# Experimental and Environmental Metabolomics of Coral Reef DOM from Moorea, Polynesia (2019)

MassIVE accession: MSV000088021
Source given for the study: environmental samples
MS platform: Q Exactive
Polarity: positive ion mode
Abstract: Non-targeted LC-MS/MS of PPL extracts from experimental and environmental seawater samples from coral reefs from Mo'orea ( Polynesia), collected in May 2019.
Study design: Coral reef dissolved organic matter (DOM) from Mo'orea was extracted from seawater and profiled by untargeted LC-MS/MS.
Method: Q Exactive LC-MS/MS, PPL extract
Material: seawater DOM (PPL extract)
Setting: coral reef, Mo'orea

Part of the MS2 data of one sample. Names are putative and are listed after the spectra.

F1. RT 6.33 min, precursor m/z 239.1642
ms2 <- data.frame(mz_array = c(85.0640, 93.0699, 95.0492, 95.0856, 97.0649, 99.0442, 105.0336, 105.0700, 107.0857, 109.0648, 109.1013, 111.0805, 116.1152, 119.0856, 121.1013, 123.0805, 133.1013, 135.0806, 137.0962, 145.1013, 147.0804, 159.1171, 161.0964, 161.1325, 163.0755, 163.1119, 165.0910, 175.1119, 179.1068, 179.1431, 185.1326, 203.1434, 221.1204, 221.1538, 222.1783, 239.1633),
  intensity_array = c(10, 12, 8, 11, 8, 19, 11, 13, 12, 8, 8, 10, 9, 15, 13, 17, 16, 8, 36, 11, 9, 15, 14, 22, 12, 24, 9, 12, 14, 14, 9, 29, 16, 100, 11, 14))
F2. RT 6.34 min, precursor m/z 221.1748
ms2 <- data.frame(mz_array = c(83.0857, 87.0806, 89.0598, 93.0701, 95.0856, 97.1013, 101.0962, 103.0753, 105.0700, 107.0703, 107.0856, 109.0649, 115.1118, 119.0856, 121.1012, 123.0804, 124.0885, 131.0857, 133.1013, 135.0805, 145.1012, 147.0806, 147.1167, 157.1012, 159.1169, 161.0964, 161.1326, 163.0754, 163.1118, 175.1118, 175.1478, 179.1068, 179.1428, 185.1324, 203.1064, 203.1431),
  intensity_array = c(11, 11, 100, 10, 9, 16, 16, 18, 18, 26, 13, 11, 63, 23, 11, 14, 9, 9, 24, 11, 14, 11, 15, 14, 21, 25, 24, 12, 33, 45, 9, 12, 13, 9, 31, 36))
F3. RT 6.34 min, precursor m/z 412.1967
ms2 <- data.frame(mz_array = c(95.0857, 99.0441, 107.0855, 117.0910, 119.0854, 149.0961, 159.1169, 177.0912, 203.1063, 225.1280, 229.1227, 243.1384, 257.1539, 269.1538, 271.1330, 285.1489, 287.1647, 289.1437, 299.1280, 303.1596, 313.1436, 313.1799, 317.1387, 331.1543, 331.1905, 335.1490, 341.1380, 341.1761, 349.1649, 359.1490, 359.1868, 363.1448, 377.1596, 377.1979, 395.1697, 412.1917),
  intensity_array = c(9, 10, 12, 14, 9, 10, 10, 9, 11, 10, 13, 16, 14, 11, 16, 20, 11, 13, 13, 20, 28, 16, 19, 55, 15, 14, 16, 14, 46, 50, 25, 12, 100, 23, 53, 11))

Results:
F1 (239.1642): Peaks explained: 221.1538 C14H21O2+, 203.1434 C14H19O+, 163.1119 C11H15O+, 137.0962 C9H13O+. C14H23O3+; most likely C14H22O3 as [M+H]+. No structure assigned.
F2 (221.1748): Main product ions: 133.1013 C10H13+, 115.1118 C7H15O+, 107.0703 C4H11O3+, 89.0598 C4H9O2+. C11H25O4+; most likely C11H24O4 as [M+H]+. No structure assigned.
F3 (412.1967): C20H30NO8+; most likely C20H26O8 as [M+NH4]+. No structure assigned.
